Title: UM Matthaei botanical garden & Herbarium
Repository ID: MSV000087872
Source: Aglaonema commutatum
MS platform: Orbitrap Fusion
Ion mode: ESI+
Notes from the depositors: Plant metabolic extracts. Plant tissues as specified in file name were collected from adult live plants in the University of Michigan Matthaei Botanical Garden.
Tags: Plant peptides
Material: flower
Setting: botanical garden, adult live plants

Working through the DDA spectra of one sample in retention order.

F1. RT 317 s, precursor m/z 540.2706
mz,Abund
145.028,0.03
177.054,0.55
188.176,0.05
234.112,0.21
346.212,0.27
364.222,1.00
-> C29H38N3O7+; most likely C29H37N3O7 as [M+H]+. No structure assigned. Likely class: Cinnamic acids and derivatives.
Candidates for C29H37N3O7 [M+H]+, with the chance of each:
  COc1cc(C=CC(=O)NCCCCN(CCCNC(C)=O)C(=O)C=Cc2ccc(O)c(OC)c2)ccc1O 16%
  COc1cc(C=CC(=O)NCCCN(CCCCNC(C)=O)C(=O)C=Cc2ccc(O)c(OC)c2)ccc1O (in silico) 12%
  COc1cc(C=CC(=O)N(CCCCNCCCNC(C)=O)C(=O)C=Cc2ccc(O)c(OC)c2)ccc1O (in silico) 4%
  none of these 68%
Peak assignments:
  364.222 C19H30N3O4+ (C10H8O3 lost)
  346.212 C19H28N3O3+ (C10H10O4 lost)
  234.112 C13H16NO3+
  188.176 C9H22N3O+
  177.054 C10H9O3+

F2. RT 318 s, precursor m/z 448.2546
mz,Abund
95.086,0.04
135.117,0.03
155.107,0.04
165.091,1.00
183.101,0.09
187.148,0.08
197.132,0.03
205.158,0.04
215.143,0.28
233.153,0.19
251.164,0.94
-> Level 3: related to the [M+NH4]+ ion of a known compound, CC1=C(COC2OC(CO)C(O)C(O)C2O)C(C(CO)C(=O)O)CC1, with +C5H8 (+68.0626 Da). Likely C21H34O9, observed as [M+NH4]+. The scaffold is a hypothesis.
Peak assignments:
  251.164 C15H23O3+ (C6H15NO6 lost)
  233.153 C15H21O2+
  215.143 C15H19O+
  205.158 C14H21O+
  187.148 C14H19+
  183.101 C10H15O3+
  165.091 C10H13O2+
  135.117 C10H15+
  95.086 C7H11+

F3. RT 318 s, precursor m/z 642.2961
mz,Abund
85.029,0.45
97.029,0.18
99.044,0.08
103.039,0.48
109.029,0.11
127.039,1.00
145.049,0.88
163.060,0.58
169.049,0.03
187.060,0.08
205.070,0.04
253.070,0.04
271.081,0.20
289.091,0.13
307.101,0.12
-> C27H48NO16+; most likely C27H44O16 as [M+NH4]+. No structure assigned.
Peak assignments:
  307.101 C12H19O9+
  289.091 C12H17O8+
  271.081 C12H15O7+
  205.070 C8H13O6+
  187.060 C8H11O5+
  163.060 C6H11O5+
  145.049 C6H9O4+
  127.039 C6H7O3+
  109.029 C6H5O2+
  103.039 C4H7O3+
  99.044 C5H7O2+
  97.029 C5H5O2+
  85.029 C4H5O2+

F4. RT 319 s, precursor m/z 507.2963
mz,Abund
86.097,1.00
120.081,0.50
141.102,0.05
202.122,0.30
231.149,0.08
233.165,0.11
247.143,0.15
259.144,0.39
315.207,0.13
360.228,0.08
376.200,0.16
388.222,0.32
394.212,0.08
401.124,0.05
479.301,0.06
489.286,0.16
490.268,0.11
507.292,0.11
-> C29H39N4O4+; most likely C29H38N4O4 as [M+H]+. No structure assigned. Likely class: Carboxylic acids and derivatives.
Candidates, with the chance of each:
  CCC(C)C1NC(=O)C(NC(=O)C(N)Cc2ccccc2)C(C(C)C)Oc2ccc(cc2)C=CNC1=O as [M+H]+ (in silico) 6%
  CC(C)CC1NC(=O)C(NC(=O)C(N)Cc2ccccc2)C(C(C)C)Oc2ccc(cc2)C(O)CNC1=O as [M+H-H2O]+ 4%
  none of these 90%
Peak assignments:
  507.292 C29H39N4O4+ (precursor)
  489.286 C29H37N4O3+ (H2O lost)
  479.301 C28H39N4O3+ (CO lost)
  394.212 C23H28N3O3+ (C6H11NO lost)
  388.222 C21H30N3O4+ (C8H9N lost)
  360.228 C20H30N3O3+ (C9H9NO lost)
  315.207 C19H27N2O2+ (C10H12N2O2 lost)
  259.144 C15H19N2O2+
  247.143 C14H19N2O2+
  233.165 C14H21N2O+
  231.149 C14H19N2O+
  202.122 C13H16NO+
  141.102 C7H13N2O+
  120.081 C8H10N+
  86.097 C5H12N+

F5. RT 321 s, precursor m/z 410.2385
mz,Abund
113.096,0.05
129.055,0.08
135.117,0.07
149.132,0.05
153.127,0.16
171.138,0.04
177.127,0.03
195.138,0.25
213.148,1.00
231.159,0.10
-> C18H36NO9+; most likely C18H32O9 as [M+NH4]+. No structure assigned. Likely class: Fatty Acyls.
Peak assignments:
  231.159 C12H23O4+ (C6H13NO5 lost)
  213.148 C12H21O3+ (C6H15NO6 lost)
  195.138 C12H19O2+
  171.138 C10H19O2+
  153.127 C10H17O+
  149.132 C11H17+
  135.117 C10H15+
  129.055 C6H9O3+
  113.096 C7H13O+

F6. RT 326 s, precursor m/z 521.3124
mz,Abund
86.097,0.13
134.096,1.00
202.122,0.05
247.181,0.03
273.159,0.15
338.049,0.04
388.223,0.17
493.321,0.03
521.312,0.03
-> C30H41N4O4+; most likely C30H40N4O4 as [M+H]+. No structure assigned.
Candidates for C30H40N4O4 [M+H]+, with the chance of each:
  Sanjoinine B, CCC(C)C1NC(=O)C(NC(=O)C(Cc2ccccc2)NC)C(C(C)C)Oc2ccc(cc2)C=CNC1=O 17%
  CNC(Cc1ccccc1)C(=O)NC1C(=O)NC(CC(C)C)C(=O)NC=Cc2ccc(cc2)OC1C(C)C 11%
  none of these 72%
Peak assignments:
  521.312 C30H41N4O4+ (precursor)
  388.223 C21H30N3O4+ (C9H11N lost)
  273.159 C16H21N2O2+
  202.122 C13H16NO+
  134.096 C9H12N+
  86.097 C5H12N+

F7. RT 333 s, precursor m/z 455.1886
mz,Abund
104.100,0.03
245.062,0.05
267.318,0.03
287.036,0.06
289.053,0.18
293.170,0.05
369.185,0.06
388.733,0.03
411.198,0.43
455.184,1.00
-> No confident match or formula.

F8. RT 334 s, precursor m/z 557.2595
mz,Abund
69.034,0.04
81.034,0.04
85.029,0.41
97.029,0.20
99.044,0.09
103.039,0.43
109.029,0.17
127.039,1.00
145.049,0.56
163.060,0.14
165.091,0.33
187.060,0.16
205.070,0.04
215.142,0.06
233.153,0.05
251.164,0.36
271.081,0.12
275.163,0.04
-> The ion is C27H41O12+.
Peak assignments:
  271.081 C12H15O7+
  251.164 C15H23O3+
  233.153 C15H21O2+
  215.142 C15H19O+
  187.060 C8H11O5+
  165.091 C10H13O2+
  163.060 C6H11O5+
  145.049 C6H9O4+
  127.039 C6H7O3+
  109.029 C6H5O2+
  103.039 C4H7O3+
  99.044 C5H7O2+
  97.029 C5H5O2+
  85.029 C4H5O2+
  81.034 C5H5O+
  69.034 C4H5O+

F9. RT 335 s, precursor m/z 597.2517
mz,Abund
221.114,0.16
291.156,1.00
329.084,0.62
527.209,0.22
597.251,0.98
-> C27H42NaO13+; most likely C27H42O13 as [M+Na]+. No structure assigned.
Peak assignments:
  597.251 C27H42NaO13+ (precursor)
  527.209 C23H36NaO12+ (C4H6O lost)
  329.084 C12H18NaO9+
  291.156 C15H24NaO4+
  221.114 C11H18NaO3+

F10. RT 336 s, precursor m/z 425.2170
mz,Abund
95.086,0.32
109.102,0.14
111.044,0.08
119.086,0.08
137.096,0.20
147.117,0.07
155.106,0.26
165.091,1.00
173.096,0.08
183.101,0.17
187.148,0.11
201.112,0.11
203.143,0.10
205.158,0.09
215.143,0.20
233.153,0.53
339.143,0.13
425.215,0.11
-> The ion is C22H33O8+.
Peak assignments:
  425.215 C22H33O8+ (precursor)
  339.143 C17H23O7+ (C5H10O lost)
  233.153 C15H21O2+ (C7H12O6 lost)
  215.143 C15H19O+
  205.158 C14H21O+
  203.143 C14H19O+
  201.112 C10H17O4+
  187.148 C14H19+
  183.101 C10H15O3+
  173.096 C12H13O+
  165.091 C10H13O2+
  155.106 C9H15O2+
  147.117 C11H15+
  137.096 C9H13O+
  119.086 C9H11+
  111.044 C6H7O2+
  109.102 C8H13+
  95.086 C7H11+

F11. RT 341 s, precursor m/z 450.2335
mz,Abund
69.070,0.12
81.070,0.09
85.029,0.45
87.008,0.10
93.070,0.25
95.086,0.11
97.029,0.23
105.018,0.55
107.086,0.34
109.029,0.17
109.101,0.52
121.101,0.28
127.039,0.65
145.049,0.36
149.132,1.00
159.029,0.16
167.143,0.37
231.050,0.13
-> C20H36NO10+; most likely C20H32O10 as [M+NH4]+. No structure assigned.
Peak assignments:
  231.050 C9H11O7+
  167.143 C11H19O+
  159.029 C6H7O5+
  149.132 C11H17+
  145.049 C6H9O4+
  127.039 C6H7O3+
  121.101 C9H13+
  109.101 C8H13+
  109.029 C6H5O2+
  107.086 C8H11+
  105.018 C3H5O4+
  97.029 C5H5O2+
  95.086 C7H11+
  93.070 C7H9+
  87.008 C3H3O3+
  85.029 C4H5O2+
  81.070 C6H9+
  69.070 C5H9+

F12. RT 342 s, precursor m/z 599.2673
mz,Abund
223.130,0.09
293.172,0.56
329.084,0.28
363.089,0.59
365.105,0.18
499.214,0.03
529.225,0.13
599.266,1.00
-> C27H44NaO13+; most likely C27H44O13 as [M+Na]+. No structure assigned.
Peak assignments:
  599.266 C27H44NaO13+ (precursor)
  529.225 C23H38NaO12+ (C4H6O lost)
  499.214 C22H36NaO11+ (C5H8O2 lost)
  365.105 C12H22NaO11+
  363.089 C12H20NaO11+
  329.084 C12H18NaO9+
  293.172 C15H26NaO4+
  223.130 C11H20NaO3+

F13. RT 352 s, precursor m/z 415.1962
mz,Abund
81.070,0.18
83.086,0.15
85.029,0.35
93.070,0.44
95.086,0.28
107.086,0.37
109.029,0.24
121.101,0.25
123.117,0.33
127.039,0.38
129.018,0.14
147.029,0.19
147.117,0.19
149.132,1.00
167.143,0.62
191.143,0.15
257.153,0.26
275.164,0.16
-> C20H31O9+; most likely C20H30O9 as [M+H]+. No structure assigned.
Peak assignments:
  275.164 C17H23O3+ (C3H8O6 lost)
  257.153 C17H21O2+ (C3H10O7 lost)
  191.143 C13H19O+
  167.143 C11H19O+
  149.132 C11H17+
  147.117 C11H15+
  147.029 C5H7O5+
  129.018 C5H5O4+
  127.039 C6H7O3+
  123.117 C9H15+
  121.101 C9H13+
  109.029 C6H5O2+
  107.086 C8H11+
  95.086 C7H11+
  93.070 C7H9+
  85.029 C4H5O2+
  83.086 C6H11+
  81.070 C6H9+

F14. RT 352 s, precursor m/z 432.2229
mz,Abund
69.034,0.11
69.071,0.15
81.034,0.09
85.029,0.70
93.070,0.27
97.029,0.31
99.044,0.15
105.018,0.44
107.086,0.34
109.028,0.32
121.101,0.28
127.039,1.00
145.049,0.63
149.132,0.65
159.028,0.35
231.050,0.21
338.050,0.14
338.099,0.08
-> C20H34NO9+; most likely C20H30O9 as [M+NH4]+. No structure assigned.
Peak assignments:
  231.050 C9H11O7+
  159.028 C6H7O5+
  149.132 C11H17+
  145.049 C6H9O4+
  127.039 C6H7O3+
  121.101 C9H13+
  109.028 C6H5O2+
  107.086 C8H11+
  105.018 C3H5O4+
  99.044 C5H7O2+
  97.029 C5H5O2+
  93.070 C7H9+
  85.029 C4H5O2+
  81.034 C5H5O+
  69.071 C5H9+
  69.034 C4H5O+

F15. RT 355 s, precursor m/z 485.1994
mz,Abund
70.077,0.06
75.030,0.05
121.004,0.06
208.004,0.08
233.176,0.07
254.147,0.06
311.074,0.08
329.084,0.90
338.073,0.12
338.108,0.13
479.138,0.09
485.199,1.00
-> C21H34NaO11+; most likely C21H34O11 as [M+Na]+. No structure assigned. Another ion of the same compound would help confirm this.
Peak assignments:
  485.199 C21H34NaO11+ (precursor)
  329.084 C12H18NaO9+ (C9H16O2 lost)
  311.074 C12H16NaO8+ (C9H18O3 lost)

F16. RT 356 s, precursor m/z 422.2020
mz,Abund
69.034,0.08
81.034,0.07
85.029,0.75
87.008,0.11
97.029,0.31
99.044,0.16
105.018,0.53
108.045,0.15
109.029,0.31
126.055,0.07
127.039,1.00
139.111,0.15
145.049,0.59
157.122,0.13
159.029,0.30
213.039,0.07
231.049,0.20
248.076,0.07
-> C18H32NO10+; most likely C18H28O10 as [M+NH4]+. No structure assigned.
Peak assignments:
  248.076 C9H14NO7+ (C9H18O3 lost)
  231.049 C9H11O7+ (C9H21NO3 lost)
  213.039 C9H9O6+
  159.029 C6H7O5+
  157.122 C9H17O2+
  145.049 C6H9O4+
  139.111 C9H15O+
  127.039 C6H7O3+
  109.029 C6H5O2+
  105.018 C3H5O4+
  99.044 C5H7O2+
  97.029 C5H5O2+
  87.008 C3H3O3+
  85.029 C4H5O2+
  81.034 C5H5O+
  69.034 C4H5O+

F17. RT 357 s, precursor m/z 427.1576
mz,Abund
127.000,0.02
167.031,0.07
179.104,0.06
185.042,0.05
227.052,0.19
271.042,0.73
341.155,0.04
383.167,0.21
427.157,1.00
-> C18H28NaO10+; most likely C18H28O10 as [M+Na]+. No structure assigned.
Peak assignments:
  427.157 C18H28NaO10+ (precursor)
  383.167 C17H28NaO8+ (CO2 lost)
  271.042 C9H12NaO8+ (C9H16O2 lost)
  227.052 C8H12NaO6+
  185.042 C6H10NaO5+
  179.104 C9H16NaO2+
  167.031 C6H8NaO4+

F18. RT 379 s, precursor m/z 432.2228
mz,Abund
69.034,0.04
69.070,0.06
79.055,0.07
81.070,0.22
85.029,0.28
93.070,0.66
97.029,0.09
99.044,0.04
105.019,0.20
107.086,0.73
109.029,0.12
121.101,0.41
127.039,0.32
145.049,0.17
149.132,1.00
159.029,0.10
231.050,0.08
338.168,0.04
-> C20H34NO9+; most likely C20H30O9 as [M+NH4]+. No structure assigned.
Peak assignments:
  231.050 C9H11O7+
  159.029 C6H7O5+
  149.132 C11H17+
  145.049 C6H9O4+
  127.039 C6H7O3+
  121.101 C9H13+
  109.029 C6H5O2+
  107.086 C8H11+
  105.019 C3H5O4+
  99.044 C5H7O2+
  97.029 C5H5O2+
  93.070 C7H9+
  85.029 C4H5O2+
  81.070 C6H9+
  79.055 C6H7+
  69.070 C5H9+
  69.034 C4H5O+

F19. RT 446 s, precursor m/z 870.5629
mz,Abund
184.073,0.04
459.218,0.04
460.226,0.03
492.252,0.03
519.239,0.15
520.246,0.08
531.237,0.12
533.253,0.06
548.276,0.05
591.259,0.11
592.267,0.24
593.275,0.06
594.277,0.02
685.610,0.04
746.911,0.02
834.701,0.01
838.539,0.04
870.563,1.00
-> No confident match or formula.

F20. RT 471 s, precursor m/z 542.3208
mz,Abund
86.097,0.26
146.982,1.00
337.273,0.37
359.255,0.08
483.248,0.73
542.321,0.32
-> C26H50NNaO7P+; most likely C26H50NO7P as [M+Na]+. No structure assigned.
Peak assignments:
  542.321 C26H50NNaO7P+ (precursor)
  483.248 C23H41NaO7P+ (C3H9N lost)
  359.255 C21H36NaO3+ (C5H14NO4P lost)
  337.273 C21H37O3+
  146.982 C2H5NaO4P+
  86.097 C5H12N+
